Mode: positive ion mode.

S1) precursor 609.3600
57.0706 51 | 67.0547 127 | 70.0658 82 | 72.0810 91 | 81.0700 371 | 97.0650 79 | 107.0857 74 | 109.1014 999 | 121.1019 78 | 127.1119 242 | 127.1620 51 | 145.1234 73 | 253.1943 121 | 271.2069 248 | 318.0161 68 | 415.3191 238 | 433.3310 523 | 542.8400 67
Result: Composition C33H53O10+; not identified further. (p = 0.95). Eluted at 5.0 min.
Peaks:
- m/z 57.0706 C4H9+
- m/z 67.0547 C5H7+
- m/z 81.0700 C6H9+
- m/z 97.0650 C6H9O+
- m/z 107.0857 C8H11+
- m/z 109.1014 C8H13+
- m/z 121.1019 C9H13+
- m/z 127.1119 C8H15O+
- m/z 145.1234 C8H17O2+
- m/z 271.2069 C19H27O+
- m/z 433.3310 C27H45O4+

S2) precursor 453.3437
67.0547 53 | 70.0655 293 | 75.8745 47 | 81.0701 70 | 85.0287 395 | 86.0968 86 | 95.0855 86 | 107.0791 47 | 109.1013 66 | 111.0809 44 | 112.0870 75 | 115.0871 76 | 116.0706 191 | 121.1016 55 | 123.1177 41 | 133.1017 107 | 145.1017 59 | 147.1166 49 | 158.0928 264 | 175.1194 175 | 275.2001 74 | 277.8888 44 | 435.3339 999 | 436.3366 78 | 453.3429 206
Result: Likely formula C24H44N4O4 ([M+H]+, ion C24H45N4O4+). (p = 0.93). Eluted at 4.9 min.
Peaks:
- m/z 67.0547 C5H7+
- m/z 70.0655 C4H8N+
- m/z 81.0701 C6H9+
- m/z 85.0287 C4H5O2+
- m/z 86.0968 C5H12N+
- m/z 95.0855 C7H11+
- m/z 109.1013 C8H13+
- m/z 111.0809 C7H11O+
- m/z 112.0870 C5H10N3+
- m/z 115.0871 C5H11N2O+
- m/z 116.0706 C5H10NO2+
- m/z 121.1016 C9H13+
- m/z 123.1177 C9H15+
- m/z 133.1017 C10H13+
- m/z 145.1017 C11H13+
- m/z 147.1166 C11H15+
- m/z 158.0928 C6H12N3O2+
- m/z 175.1194 C6H15N4O2+
- m/z 275.2001 C18H27O2+
- m/z 435.3339 C24H43N4O3+ loss of H2O
- m/z 453.3429 precursor

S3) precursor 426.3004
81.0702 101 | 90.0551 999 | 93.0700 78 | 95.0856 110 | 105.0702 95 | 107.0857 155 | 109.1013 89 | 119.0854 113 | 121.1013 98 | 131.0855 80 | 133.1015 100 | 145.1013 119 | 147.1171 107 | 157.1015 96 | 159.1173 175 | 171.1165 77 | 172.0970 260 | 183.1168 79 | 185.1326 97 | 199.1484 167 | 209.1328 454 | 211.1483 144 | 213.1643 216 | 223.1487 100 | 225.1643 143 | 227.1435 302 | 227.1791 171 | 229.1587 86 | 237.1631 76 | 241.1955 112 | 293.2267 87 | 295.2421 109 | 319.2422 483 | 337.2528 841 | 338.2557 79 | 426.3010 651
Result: Likely formula C27H43NO5 ([M+H-2H2O]+, ion C27H40NO3+). Likely class: Steroids and steroid derivatives. (p = 0.94). Eluted at 4.6 min.
Peaks:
- m/z 81.0702 C6H9+
- m/z 90.0551 C3H8NO2+
- m/z 93.0700 C7H9+
- m/z 95.0856 C7H11+
- m/z 105.0702 C8H9+
- m/z 107.0857 C8H11+
- m/z 109.1013 C8H13+
- m/z 119.0854 C9H11+
- m/z 121.1013 C9H13+
- m/z 131.0855 C10H11+
- m/z 133.1015 C10H13+
- m/z 145.1013 C11H13+
- m/z 147.1171 C11H15+
- m/z 157.1015 C12H13+
- m/z 159.1173 C12H15+
- m/z 171.1165 C13H15+
- m/z 172.0970 C8H14NO3+
- m/z 183.1168 C14H15+
- m/z 185.1326 C14H17+
- m/z 199.1484 C15H19+
- m/z 209.1328 C16H17+
- m/z 211.1483 C16H19+
- m/z 213.1643 C16H21+
- m/z 223.1487 C17H19+
- m/z 225.1643 C17H21+
- m/z 227.1435 C16H19O+
- m/z 227.1791 C17H23+
- m/z 229.1587 C16H21O+
- m/z 241.1955 C18H25+
- m/z 293.2267 C22H29+
- m/z 295.2421 C22H31+
- m/z 319.2422 C24H31+
- m/z 337.2528 C24H33O+ loss of C3H7NO2
- m/z 426.3010 precursor

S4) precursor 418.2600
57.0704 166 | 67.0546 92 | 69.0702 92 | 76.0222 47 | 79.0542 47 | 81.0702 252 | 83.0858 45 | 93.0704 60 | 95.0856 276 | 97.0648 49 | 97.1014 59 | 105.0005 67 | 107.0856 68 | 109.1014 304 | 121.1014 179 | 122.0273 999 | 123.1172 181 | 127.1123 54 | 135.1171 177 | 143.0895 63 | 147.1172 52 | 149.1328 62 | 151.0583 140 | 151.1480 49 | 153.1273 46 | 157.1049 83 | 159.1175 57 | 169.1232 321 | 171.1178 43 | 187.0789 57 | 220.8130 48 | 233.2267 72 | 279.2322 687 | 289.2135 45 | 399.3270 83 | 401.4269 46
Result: Likely formula C21H39NO5S ([M+H]+, ion C21H40NO5S+). (p = 0.95). Eluted at 4.9 min.
Peaks:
- m/z 57.0704 C4H9+
- m/z 67.0546 C5H7+
- m/z 69.0702 C5H9+
- m/z 76.0222 C2H6NS+
- m/z 79.0542 C6H7+
- m/z 81.0702 C6H9+
- m/z 83.0858 C6H11+
- m/z 93.0704 C7H9+
- m/z 95.0856 C7H11+
- m/z 97.0648 C6H9O+
- m/z 97.1014 C7H13+
- m/z 105.0005 C3H5O2S+
- m/z 107.0856 C8H11+
- m/z 109.1014 C8H13+
- m/z 121.1014 C9H13+
- m/z 122.0273 C3H8NO2S+
- m/z 123.1172 C9H15+
- m/z 127.1123 C8H15O+
- m/z 135.1171 C10H15+
- m/z 143.0895 C8H15S+
- m/z 147.1172 C11H15+
- m/z 149.1328 C11H17+
- m/z 151.0583 C9H11S+
- m/z 151.1480 C11H19+
- m/z 153.1273 C10H17O+
- m/z 157.1049 C9H17S+
- m/z 159.1175 C12H15+
- m/z 169.1232 C10H17O2+
- m/z 171.1178 C13H15+
- m/z 187.0789 C9H15O2S+
- m/z 233.2267 C17H29+
- m/z 279.2322 C18H31O2+

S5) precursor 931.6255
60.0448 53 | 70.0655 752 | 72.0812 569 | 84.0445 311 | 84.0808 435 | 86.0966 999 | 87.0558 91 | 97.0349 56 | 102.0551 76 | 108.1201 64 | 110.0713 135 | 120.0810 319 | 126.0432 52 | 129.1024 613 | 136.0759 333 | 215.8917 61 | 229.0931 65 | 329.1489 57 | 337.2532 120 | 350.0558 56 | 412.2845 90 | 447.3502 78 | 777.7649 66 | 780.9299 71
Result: glycocholic acid, CC(CCC(=O)NCC(=O)O)C1CCC2C3C(O)CC4CC(O)CCC4(C)C3CC(O)C12C or a close isomer (C26H43NO6, [2M+H]+). Likely class: Steroids and steroid derivatives. This ion alone may not settle the call. (p = 0.90). Eluted at 4.5 min.
Peaks:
- m/z 60.0448 C2H6NO+
- m/z 70.0655 C4H8N+
- m/z 72.0812 C4H10N+
- m/z 84.0445 C4H6NO+
- m/z 84.0808 C5H10N+
- m/z 86.0966 C5H12N+
- m/z 87.0558 C3H7N2O+
- m/z 102.0551 C4H8NO2+
- m/z 120.0810 C8H10N+
- m/z 129.1024 C6H13N2O+
- m/z 136.0759 C8H10NO+
- m/z 229.0931 C7H17O8+
- m/z 329.1489 C18H21N2O4+
- m/z 337.2532 C24H33O+
- m/z 412.2845 C26H38NO3+

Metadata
Organism: Mus musculus
Mass spectrometer: Q Exactive
Study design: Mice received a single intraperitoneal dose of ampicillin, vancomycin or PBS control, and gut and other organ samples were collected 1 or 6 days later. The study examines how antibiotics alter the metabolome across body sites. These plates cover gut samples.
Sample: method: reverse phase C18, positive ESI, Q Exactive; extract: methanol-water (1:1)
Title: ABX 3D Mouse Plates 1-16
Repository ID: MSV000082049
